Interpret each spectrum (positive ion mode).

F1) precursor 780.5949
- abundant [>30%]: 391.3227 [C25H43O3+], 417.3385 [C27H45O3+]
- less abundant [5-30%]: 93.0703 [C7H9+], 95.0860 [C7H11+], 107.0861 [C8H11+], 109.1017 [C8H13+], 121.1017 [C9H13+], 135.1176 [C10H15+], 266.2858 [C18H36N+], 292.3014 [C20H38N+], 364.2630 [C18H39NO4P+], 390.2783 [C20H41NO4P+]
-> Ion formula C45H83NO7P+; adduct and structure open. Class: Glycerophospholipids. Elutes at 1363 s.

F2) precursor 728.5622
- abundant [>30%]: 337.2758 [C21H37O3+], 339.2913 [C21H39O3+], 365.3071 [C23H41O3+]
- less abundant [5-30%]: 95.0861 [C7H11+], 97.1017 [C7H13+], 109.1018 [C8H13+], 121.1021 [C9H13+], 123.1176 [C9H15+], 266.2861 [C18H36N+], 294.3175 [C20H40N+], 364.2631 [C18H39NO4P+], 392.2946 [C20H43NO4P+]
- low abundance [<5%]: 292.3019 [C20H38N+], 390.2796 [C20H41NO4P+]
-> C41H79NO7P+; most likely C41H78NO7P as [M+H]+. No structure assigned. Class: Glycerophospholipids. Elutes at 1337 s.

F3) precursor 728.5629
- abundant [>30%]: 337.2757 [C21H37O3+], 365.3070 [C23H41O3+]
- less abundant [5-30%]: 95.0861 [C7H11+], 109.1019 [C8H13+], 266.2859 [C18H36N+], 273.2594 [C20H33+], 339.2914 [C21H39O3+], 364.2632 [C18H39NO4P+], 392.2942 [C20H43NO4P+]
- low abundance [<5%]: 121.1020 [C9H13+], 129.0555 [C6H9O3+], 161.1337 [C12H17+]
-> C41H79NO7P+; most likely C41H78NO7P as [M+H]+. No structure assigned. Class: Glycerophospholipids. Elutes at 1346 s.

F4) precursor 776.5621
- abundant [>30%]: 385.2755 [C25H37O3+]
- less abundant [5-30%]: 91.0546 [C7H7+], 93.0703 [C7H9+], 95.0860 [C7H11+], 119.0861 [C9H11+], 131.0862 [C10H11+], 184.0743 [C5H15NO4P+], 294.3169 [C20H40N+], 392.2943 [C20H43NO4P+]
- low abundance [<5%]: 105.0704 [C8H9+], 107.0860 [C8H11+], 121.1017 [C9H13+], 133.1018 [C10H13+]
-> Ion formula C45H79NO7P+; adduct and structure open. Elutes at 1302 s.

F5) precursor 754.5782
- abundant [>30%]: 363.2918 [C23H39O3+], 391.3233 [C25H43O3+]
- less abundant [5-30%]: 95.0862 [C7H11+], 294.3176 [C20H40N+], 364.2635 [C18H39NO4P+], 392.2950 [C20H43NO4P+]
- low abundance [<5%]: 109.1019 [C8H13+]
-> Ion formula C43H81NO7P+; adduct and structure open. Class: Glycerophospholipids. Elutes at 1357 s.

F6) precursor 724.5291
- abundant [>30%]: 120.9669, 164.0095 [C2H8NNaO4P+], 279.2702 [C19H35O+], 561.5277 [C37H69O3+], 681.4877 [C37H71NaO7P+ (C2H5N lost)]
- less abundant [5-30%]: 95.0861 [C7H11+], 97.0654 [C6H9O+], 97.1018 [C7H13+], 109.1019 [C8H13+], 121.1020 [C9H13+], 135.1178 [C10H15+], 145.9988 [C2H6NNaO3P+], 149.1335 [C11H17+], 265.2545 [C18H33O+], 307.3019 [C21H39O+], 386.2456 [C18H38NNaO4P+], 417.2401 [C19H39NaO6P+], 441.2407 [C21H39NaO6P+], 583.5100 [C37H68NaO3+], 724.5300 [C39H76NNaO7P+ precursor]
- low abundance [<5%]: 413.2080 [C19H35NaO6P+], 601.5204 [C37H70NaO4+]
-> C39H76NNaO7P+; most likely C39H76NO7P as [M+Na]+. No structure assigned. Class: Glycerophospholipids. Elutes at 1322 s.

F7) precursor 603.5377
- abundant [>30%]: 95.0862 [C7H11+], 97.1018 [C7H13+], 109.1019 [C8H13+], 121.1020 [C9H13+], 135.1178 [C10H15+], 265.2545 [C18H33O+], 603.5388 [C39H71O4+ precursor]
- less abundant [5-30%]: 93.0705 [C7H9+], 107.0863 [C8H11+], 111.1176 [C8H15+], 123.1177 [C9H15+], 137.1335 [C10H17+], 149.1335 [C11H17+], 151.1492 [C11H19+], 153.1285 [C10H17O+], 163.1494 [C12H19+], 165.1649 [C12H21+], 247.2437 [C18H31+]
- low abundance [<5%]: 97.0655 [C6H9O+], 111.0812 [C7H11O+], 125.1334 [C9H17+], 127.1125 [C8H15O+], 139.1127 [C9H15O+], 167.1444 [C11H19O+], 177.1649 [C13H21+], 191.1808 [C14H23+]
-> Ion formula C39H71O4+; adduct and structure open. Class: Glycerolipids. Elutes at 1278 s.

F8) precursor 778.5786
- abundant [>30%]: 387.2919 [C25H39O3+]
- less abundant [5-30%]: 93.0705 [C7H9+], 95.0861 [C7H11+], 119.0863 [C9H11+], 121.1020 [C9H13+], 294.3175 [C20H40N+], 361.2761 [C23H37O3+], 392.2948 [C20H43NO4P+], 415.3233 [C27H43O3+]
- low abundance [<5%]: 91.0548 [C7H7+], 107.0862 [C8H11+], 133.1021 [C10H13+]
-> Ion formula C45H81NO7P+; adduct and structure open. Class: Glycerophospholipids. Elutes at 1324 s.

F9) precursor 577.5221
- abundant [>30%]: 95.0861 [C7H11+], 577.5225 [C37H69O4+ precursor]
- less abundant [5-30%]: 93.0704 [C7H9+], 97.1017 [C7H13+], 109.1018 [C8H13+], 111.1174 [C8H15+], 121.1019 [C9H13+], 123.1176 [C9H15+], 135.1177 [C10H15+], 137.1334 [C10H17+], 149.1334 [C11H17+], 237.2227 [C16H29O+], 239.2384 [C16H31O+], 265.2542 [C18H33O+]
- low abundance [<5%]: 107.0861 [C8H11+], 111.0811 [C7H11O+], 125.1331 [C9H17+], 151.1492 [C11H19+], 153.1283 [C10H17O+], 163.1490 [C12H19+], 165.1648 [C12H21+], 219.2120 [C16H27+], 221.2284 [C16H29+], 247.2435 [C18H31+], 267.2699 [C18H35O+]
-> Ion formula C37H69O4+; adduct and structure open. Elutes at 1270 s.

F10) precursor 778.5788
- abundant [>30%]: 387.2917 [C25H39O3+]
- less abundant [5-30%]: 93.0705 [C7H9+], 95.0861 [C7H11+], 146.9827, 294.3173 [C20H40N+], 392.2947 [C20H43NO4P+]
- low abundance [<5%]: 107.0862 [C8H11+], 119.0862 [C9H11+], 121.1019 [C9H13+]
-> Ion formula C45H81NO7P+; adduct and structure open. Class: Glycerophospholipids. Elutes at 1334 s.

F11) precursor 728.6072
- abundant [>30%]: 264.2704 [C18H34N+], 363.2908 [C23H39O3+], 364.2954, 365.2988
- less abundant [5-30%]: 95.0862 [C7H11+], 107.0862 [C8H11+], 109.1025 [C8H13+], 266.2862 [C18H36N+], 267.2897, 282.2816 [C18H36NO+], 340.2939, 364.2627, 365.2647, 366.2701
- low abundance [<5%]: 93.0701 [C7H9+], 94.0741, 97.1016 [C7H13+], 111.1180 [C8H15+], 164.0104, 268.2963, 436.0549, 436.9593, 512.2592
-> [M+H]+ of HexCer 18:1;O2/18:0, C42H81NO8 (rule-based lipid annotation). Double-bond positions are not determined. Elutes at 1272 s.

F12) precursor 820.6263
- abundant [>30%]: 184.0740 [C5H15NO4P+]
- less abundant [5-30%]: 679.6411 [C47H83O2+], 760.6195 [C47H85O5P+•], 761.6354
- low abundance [<5%]: 580.4748
-> [M+H]+ of PC O-40:6, C48H86NO7P (rule-based lipid annotation). Sum composition; the individual chains are not resolved. Elutes at 1292 s.

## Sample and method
Organism: Homo sapiens
MS platform: LTQ Orbitrap Velos
Study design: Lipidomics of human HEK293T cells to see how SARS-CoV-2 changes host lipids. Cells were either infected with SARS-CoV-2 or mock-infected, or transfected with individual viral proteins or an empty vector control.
Treatment: viral protein NSP1 plasmid
Strain: HEK293T
Time: 48 h
Material: cells
Title: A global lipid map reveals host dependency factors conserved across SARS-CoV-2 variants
